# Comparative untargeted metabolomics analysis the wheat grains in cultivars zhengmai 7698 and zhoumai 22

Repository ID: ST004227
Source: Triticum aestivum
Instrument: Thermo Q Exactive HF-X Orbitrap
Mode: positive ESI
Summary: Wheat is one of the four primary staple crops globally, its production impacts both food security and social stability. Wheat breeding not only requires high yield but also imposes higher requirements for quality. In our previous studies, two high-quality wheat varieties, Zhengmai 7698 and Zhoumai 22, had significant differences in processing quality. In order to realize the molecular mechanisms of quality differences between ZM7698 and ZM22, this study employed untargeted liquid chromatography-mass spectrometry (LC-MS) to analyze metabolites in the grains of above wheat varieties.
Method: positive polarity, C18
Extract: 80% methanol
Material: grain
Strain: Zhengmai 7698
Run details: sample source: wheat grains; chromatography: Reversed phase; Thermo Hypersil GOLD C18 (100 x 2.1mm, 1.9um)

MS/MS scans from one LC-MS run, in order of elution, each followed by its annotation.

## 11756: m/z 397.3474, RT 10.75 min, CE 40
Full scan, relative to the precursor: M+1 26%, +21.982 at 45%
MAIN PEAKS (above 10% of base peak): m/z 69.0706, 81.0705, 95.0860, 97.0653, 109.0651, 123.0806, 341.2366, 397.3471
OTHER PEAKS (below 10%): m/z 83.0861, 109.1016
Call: Likely formula C28H44O ([M+H]+, ion C28H45O+). Confidence 0.95.
Structure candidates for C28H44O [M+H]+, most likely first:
- Ergosta-4,24(28)-dien-3-one, C=C(CCC(C)C1CCC2C3CCC4=CC(=O)CCC4(C)C3CCC12C)C(C)C: 30%
- CCC(C=CCC1CCC2C3CCC4=CC(=O)CCC4(C)C3CCC12C)C(C)C: 4%
- not listed: 66%
Peaks:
- 397.3471 C28H45O+ precursor
- 123.0806 C8H11O+
- 109.1016 C8H13+
- 109.0651 C7H9O+
- 97.0653 C6H9O+
- 95.0860 C7H11+
- 83.0861 C6H11+
- 81.0705 C6H9+
- 69.0706 C5H9+

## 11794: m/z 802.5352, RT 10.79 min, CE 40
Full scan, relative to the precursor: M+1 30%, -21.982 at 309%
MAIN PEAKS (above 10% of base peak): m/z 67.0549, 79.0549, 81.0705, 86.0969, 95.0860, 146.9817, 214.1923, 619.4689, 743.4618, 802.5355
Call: Composition C44H78NNaO8P+; not identified further. Confidence 0.94.
Peaks:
- 802.5355 C44H78NNaO8P+ precursor
- 743.4618 C41H69NaO8P+ (C3H9N lost)
- 146.9817 C2H5NaO4P+
- 95.0860 C7H11+
- 86.0969 C5H12N+
- 81.0705 C6H9+
- 79.0549 C6H7+
- 67.0549 C5H7+

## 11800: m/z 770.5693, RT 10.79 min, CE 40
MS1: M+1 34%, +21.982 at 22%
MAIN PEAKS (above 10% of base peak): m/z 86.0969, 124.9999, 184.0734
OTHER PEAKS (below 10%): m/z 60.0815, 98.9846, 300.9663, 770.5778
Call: Composition C43H81NO8P+; not identified further. Confidence 1.00.
Peaks:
- 770.5778 C43H81NO8P+ precursor
- 184.0734 C5H15NO4P+
- 124.9999 C2H6O4P+
- 86.0969 C5H12N+

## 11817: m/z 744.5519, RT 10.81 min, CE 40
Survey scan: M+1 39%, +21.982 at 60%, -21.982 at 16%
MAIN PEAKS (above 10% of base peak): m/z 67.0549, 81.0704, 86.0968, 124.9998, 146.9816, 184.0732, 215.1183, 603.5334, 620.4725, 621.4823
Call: Composition C41H79NO8P+; not identified further. Confidence 0.99.
Peaks:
- 184.0732 C5H15NO4P+
- 124.9998 C2H6O4P+
- 86.0968 C5H12N+
- 81.0704 C6H9+
- 67.0549 C5H7+

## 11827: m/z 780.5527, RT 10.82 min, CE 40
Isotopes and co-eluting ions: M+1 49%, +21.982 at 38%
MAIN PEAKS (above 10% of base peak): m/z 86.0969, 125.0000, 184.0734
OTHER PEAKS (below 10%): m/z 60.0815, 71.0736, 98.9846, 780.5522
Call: [M+H]+ of PC 36:5, C44H78NO8P (rule-based lipid annotation).
Peaks:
- 780.5522 C44H79NO8P+ precursor
- 184.0734 C5H15NO4P+
- 125.0000 C2H6O4P+
- 86.0969 C5H12N+

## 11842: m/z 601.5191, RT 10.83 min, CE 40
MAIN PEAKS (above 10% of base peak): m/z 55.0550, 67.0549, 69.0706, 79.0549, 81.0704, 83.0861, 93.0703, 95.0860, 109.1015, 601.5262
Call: Likely formula C39H70O5 ([M+H-H2O]+, ion C39H69O4+). Confidence 0.91.
Peaks:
- 601.5262 C39H69O4+ precursor
- 109.1015 C8H13+
- 95.0860 C7H11+
- 93.0703 C7H9+
- 83.0861 C6H11+
- 81.0704 C6H9+
- 79.0549 C6H7+
- 69.0706 C5H9+
- 67.0549 C5H7+
- 55.0550 C4H7+

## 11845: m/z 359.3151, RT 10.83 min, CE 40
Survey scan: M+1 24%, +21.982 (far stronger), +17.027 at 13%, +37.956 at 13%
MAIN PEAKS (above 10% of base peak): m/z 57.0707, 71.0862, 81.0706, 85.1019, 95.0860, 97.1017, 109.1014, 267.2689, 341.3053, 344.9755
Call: Level 3: C21H42O4 | [M+H]+ | MG 18:0 or isomer.
Peaks:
- 341.3053 C21H41O3+ (H2O lost)
- 267.2689 C18H35O+ (C3H8O3 lost)
- 109.1014 C8H13+
- 97.1017 C7H13+
- 95.0860 C7H11+
- 85.1019 C6H13+
- 81.0706 C6H9+
- 71.0862 C5H11+
- 57.0707 C4H9+

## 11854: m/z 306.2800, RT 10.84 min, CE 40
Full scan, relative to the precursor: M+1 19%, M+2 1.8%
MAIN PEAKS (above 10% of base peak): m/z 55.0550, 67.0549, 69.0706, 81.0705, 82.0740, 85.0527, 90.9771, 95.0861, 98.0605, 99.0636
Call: Composition C20H36NO+; not identified further. Confidence 0.99.
Structure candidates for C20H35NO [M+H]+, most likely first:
- 2-[(8Z,11Z)-heptadeca-8,11-dienyl]-4,5-dihydro-1,3-oxazole, CCCCCC=CCC=CCCCCCCCC1=NCCO1: 30%
- not listed: 70%
Peaks:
- 98.0605 C5H8NO+
- 95.0861 C7H11+
- 81.0705 C6H9+
- 69.0706 C5H9+
- 67.0549 C5H7+
- 55.0550 C4H7+

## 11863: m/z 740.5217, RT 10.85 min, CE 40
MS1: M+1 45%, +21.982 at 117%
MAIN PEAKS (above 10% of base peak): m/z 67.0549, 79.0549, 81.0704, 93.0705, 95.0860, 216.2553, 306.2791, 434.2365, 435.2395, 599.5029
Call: phosphatidylethanolamine; PE 36:4; C41H74NO8P; [M+H]+.
Peaks:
- 599.5029 C39H67O4+
- 306.2791 C20H36NO+
- 95.0860 C7H11+
- 93.0705 C7H9+
- 81.0704 C6H9+
- 79.0549 C6H7+
- 67.0549 C5H7+

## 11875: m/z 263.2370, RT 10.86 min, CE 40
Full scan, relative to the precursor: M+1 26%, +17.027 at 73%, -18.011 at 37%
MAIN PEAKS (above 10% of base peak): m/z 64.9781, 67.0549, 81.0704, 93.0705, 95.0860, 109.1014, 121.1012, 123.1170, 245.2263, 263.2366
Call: Composition C18H31O+; not identified further. Confidence 1.00.
Peaks:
- 263.2366 C18H31O+ precursor
- 245.2263 C18H29+ (H2O lost)
- 123.1170 C9H15+
- 121.1012 C9H13+
- 109.1014 C8H13+
- 95.0860 C7H11+
- 93.0705 C7H9+
- 81.0704 C6H9+
- 67.0549 C5H7+

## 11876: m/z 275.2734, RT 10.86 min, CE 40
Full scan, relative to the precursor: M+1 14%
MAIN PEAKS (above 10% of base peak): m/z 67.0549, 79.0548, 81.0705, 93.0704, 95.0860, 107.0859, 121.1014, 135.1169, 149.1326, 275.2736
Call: Composition C20H35+; not identified further. Confidence 1.00.
Peaks:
- 275.2736 C20H35+ precursor
- 149.1326 C11H17+
- 135.1169 C10H15+
- 121.1014 C9H13+
- 107.0859 C8H11+
- 95.0860 C7H11+
- 93.0704 C7H9+
- 81.0705 C6H9+
- 79.0548 C6H7+
- 67.0549 C5H7+

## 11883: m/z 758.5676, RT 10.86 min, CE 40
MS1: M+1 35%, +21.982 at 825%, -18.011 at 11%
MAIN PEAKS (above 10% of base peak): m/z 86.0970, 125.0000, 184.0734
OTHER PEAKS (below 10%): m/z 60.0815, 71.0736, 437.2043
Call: Fragments are those of a phosphatidylcholine. Mass fits PC 34:2, C42H80NO8P, as [M+H]+. Only the total of carbons and double bonds is known.
Peaks:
- 184.0734 C5H15NO4P+
- 125.0000 C2H6O4P+
- 86.0970 C5H12N+

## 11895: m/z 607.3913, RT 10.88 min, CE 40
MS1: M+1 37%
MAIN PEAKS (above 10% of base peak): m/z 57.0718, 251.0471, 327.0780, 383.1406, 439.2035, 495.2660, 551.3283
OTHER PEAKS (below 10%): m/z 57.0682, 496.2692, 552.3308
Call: Likely formula C38H55O4P ([M+H]+, ion C38H56O4P+). Likely class: Organic phosphoric acids and derivatives. Confidence 0.95.
Structure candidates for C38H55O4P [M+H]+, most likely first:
- CC(C)(C)c1ccc(OP(=O)(Oc2ccc(C(C)(C)C)cc2C(C)(C)C)Oc2ccc(C(C)(C)C)cc2C(C)(C)C)cc1 (in silico): 15%
- (2-tert-butylphenyl) bis(2,4-ditert-butylphenyl) phosphate, CC(C)(C)c1ccc(OP(=O)(Oc2ccccc2C(C)(C)C)Oc2ccc(C(C)(C)C)cc2C(C)(C)C)c(C(C)(C)C)c1: 14%
- not listed: 71%
Peaks:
- 551.3283 C34H48O4P+ (C4H8 lost)
- 495.2660 C30H40O4P+
- 439.2035 C26H32O4P+
- 383.1406 C22H24O4P+
- 327.0780 C18H16O4P+
- 251.0471 C12H12O4P+

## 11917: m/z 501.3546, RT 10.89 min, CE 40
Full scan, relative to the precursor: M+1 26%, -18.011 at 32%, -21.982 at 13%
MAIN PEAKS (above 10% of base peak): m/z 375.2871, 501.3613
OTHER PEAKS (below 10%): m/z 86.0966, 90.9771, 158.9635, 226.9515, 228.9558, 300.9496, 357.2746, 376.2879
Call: No annotation.

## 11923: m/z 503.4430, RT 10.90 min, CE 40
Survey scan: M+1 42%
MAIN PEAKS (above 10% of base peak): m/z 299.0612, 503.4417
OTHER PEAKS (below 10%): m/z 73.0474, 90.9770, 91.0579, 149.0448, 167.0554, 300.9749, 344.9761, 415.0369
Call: No annotation.

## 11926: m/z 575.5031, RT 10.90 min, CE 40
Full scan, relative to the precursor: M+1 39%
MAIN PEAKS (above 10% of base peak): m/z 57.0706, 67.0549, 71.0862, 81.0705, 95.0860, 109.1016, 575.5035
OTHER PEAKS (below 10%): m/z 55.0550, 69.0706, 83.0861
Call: Composition C37H67O4+; not identified further. Likely class: Glycerolipids. Confidence 1.00.
Peaks:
- 575.5035 C37H67O4+ precursor
- 109.1016 C8H13+
- 95.0860 C7H11+
- 83.0861 C6H11+
- 81.0705 C6H9+
- 71.0862 C5H11+
- 69.0706 C5H9+
- 67.0549 C5H7+
- 57.0706 C4H9+
- 55.0550 C4H7+

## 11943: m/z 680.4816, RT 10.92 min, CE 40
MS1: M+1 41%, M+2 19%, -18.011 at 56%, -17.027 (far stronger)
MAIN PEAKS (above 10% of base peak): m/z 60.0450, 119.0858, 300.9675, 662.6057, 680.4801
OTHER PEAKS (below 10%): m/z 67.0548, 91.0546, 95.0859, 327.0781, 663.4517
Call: Composition C42H67NO4P+; not identified further. Another ion of the same compound would help confirm this. Confidence 0.95.
Peaks:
- 680.4801 C42H67NO4P+ precursor
- 327.0781 C18H16O4P+
- 119.0858 C9H11+
- 95.0859 C7H11+
- 91.0546 C7H7+
- 67.0548 C5H7+

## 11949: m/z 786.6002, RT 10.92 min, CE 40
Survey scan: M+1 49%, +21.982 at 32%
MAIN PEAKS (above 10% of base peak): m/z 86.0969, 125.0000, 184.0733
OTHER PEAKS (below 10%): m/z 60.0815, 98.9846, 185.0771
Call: [M+H]+ of PC 36:2, C44H84NO8P (rule-based lipid annotation). Only the total of carbons and double bonds is known.
Peaks:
- 184.0733 C5H15NO4P+
- 125.0000 C2H6O4P+
- 86.0969 C5H12N+

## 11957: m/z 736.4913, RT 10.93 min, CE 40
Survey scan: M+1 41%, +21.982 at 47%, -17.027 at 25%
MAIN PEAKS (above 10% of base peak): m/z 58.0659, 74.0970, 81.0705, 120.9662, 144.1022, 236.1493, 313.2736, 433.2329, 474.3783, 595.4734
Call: The ion is best explained as C41H71NO8P+.
Peaks:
- 595.4734 C39H63O4+
- 313.2736 C19H37O3+
- 236.1493 C10H22NO5+
- 144.1022 C7H14NO2+
- 81.0705 C6H9+
- 74.0970 C4H12N+
- 58.0659 C3H8N+

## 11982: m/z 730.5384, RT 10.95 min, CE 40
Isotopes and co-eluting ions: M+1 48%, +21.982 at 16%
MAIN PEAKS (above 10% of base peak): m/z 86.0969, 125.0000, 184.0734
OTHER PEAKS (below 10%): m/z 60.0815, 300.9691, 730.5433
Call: phosphatidylcholine; PC 32:2; C40H76NO8P; [M+H]+. Sum composition; the individual chains are not resolved.
Peaks:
- 730.5433 C40H77NO8P+ precursor
- 184.0734 C5H15NO4P+
- 125.0000 C2H6O4P+
- 86.0969 C5H12N+

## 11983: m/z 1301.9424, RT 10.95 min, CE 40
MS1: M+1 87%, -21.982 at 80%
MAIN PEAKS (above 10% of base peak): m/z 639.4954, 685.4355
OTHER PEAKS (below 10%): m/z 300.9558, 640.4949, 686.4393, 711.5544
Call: No confident match or formula.

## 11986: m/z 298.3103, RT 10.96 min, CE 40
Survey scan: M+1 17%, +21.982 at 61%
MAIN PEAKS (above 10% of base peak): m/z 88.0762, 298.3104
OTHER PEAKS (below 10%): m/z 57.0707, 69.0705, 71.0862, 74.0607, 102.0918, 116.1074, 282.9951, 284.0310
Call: Likely formula C19H39NO ([M+H]+, ion C19H40NO+). Confidence 0.99.
Structure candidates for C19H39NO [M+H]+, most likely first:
- nonadecanamide, CCCCCCCCCCCCCCCCCCC(N)=O: 44%
- not listed: 56%
Peaks:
- 298.3104 C19H40NO+ precursor
- 116.1074 C6H14NO+
- 102.0918 C5H12NO+
- 88.0762 C4H10NO+
- 74.0607 C3H8NO+
- 71.0862 C5H11+
- 69.0705 C5H9+
- 57.0707 C4H9+

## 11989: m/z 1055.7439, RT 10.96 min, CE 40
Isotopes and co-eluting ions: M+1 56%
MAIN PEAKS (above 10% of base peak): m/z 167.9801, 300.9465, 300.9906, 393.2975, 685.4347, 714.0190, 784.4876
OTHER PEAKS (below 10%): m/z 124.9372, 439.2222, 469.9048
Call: No annotation.

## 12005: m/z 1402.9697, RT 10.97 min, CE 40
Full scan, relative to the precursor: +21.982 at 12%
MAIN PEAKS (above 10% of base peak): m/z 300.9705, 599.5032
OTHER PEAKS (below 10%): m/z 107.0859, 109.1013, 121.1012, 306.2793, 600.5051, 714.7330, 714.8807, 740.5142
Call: Unknown.

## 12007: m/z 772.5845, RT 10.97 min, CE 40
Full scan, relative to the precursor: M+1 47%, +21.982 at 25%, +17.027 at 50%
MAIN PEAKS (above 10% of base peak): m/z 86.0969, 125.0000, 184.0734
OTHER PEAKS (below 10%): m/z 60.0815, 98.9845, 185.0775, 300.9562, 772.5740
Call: Composition C43H83NO8P+; not identified further. Confidence 0.99.
Peaks:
- 184.0734 C5H15NO4P+
- 125.0000 C2H6O4P+
- 86.0969 C5H12N+

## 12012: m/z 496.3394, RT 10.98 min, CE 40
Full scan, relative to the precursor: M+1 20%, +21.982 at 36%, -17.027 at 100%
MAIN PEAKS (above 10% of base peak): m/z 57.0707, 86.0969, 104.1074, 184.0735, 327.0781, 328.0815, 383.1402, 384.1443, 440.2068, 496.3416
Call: lysophosphatidylcholine; LPC 16:0; C24H50NO7P; [M+H]+.
Peaks:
- 496.3416 C24H51NO7P+ precursor
- 184.0735 C5H15NO4P+
- 104.1074 C5H14NO+
- 86.0969 C5H12N+
- 57.0707 C4H9+

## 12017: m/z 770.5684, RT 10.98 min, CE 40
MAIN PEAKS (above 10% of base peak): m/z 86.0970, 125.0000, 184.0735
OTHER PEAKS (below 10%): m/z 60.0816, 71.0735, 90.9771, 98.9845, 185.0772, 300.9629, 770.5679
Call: Likely formula C43H80NO8P ([M+H]+, ion C43H81NO8P+). Likely class: Glycerophospholipids. Confidence 0.98.
Peaks:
- 770.5679 C43H81NO8P+ precursor
- 184.0735 C5H15NO4P+
- 125.0000 C2H6O4P+
- 86.0970 C5H12N+

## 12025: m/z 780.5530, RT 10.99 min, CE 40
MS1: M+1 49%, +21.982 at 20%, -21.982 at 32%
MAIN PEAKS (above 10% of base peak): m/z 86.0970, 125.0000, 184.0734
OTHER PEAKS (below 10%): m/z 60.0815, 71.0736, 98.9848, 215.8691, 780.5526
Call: PC 36:5, C44H78NO8P, [M+H]+; phosphatidylcholine by its class-specific fragments. Sum composition; the individual chains are not resolved.
Peaks:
- 780.5526 C44H79NO8P+ precursor
- 184.0734 C5H15NO4P+
- 125.0000 C2H6O4P+
- 86.0970 C5H12N+

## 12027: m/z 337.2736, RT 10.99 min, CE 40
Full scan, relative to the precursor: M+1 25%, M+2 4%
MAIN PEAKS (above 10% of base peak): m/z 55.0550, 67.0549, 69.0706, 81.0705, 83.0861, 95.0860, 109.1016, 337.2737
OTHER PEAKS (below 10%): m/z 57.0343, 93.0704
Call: Composition C21H37O3+; not identified further. May be an in-source fragment. Confidence 1.00.
Peaks:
- 337.2737 C21H37O3+ precursor
- 109.1016 C8H13+
- 95.0860 C7H11+
- 93.0704 C7H9+
- 83.0861 C6H11+
- 81.0705 C6H9+
- 69.0706 C5H9+
- 67.0549 C5H7+
- 57.0343 C3H5O+
- 55.0550 C4H7+

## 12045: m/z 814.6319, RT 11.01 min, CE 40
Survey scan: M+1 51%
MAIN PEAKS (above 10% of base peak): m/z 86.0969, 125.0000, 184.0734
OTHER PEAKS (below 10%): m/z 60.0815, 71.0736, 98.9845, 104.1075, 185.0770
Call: Fragments are those of a phosphatidylcholine. Mass fits PC 38:2, C46H88NO8P, as [M+H]+.
Peaks:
- 184.0734 C5H15NO4P+
- 125.0000 C2H6O4P+
- 86.0969 C5H12N+
- 60.0815 C3H10N+
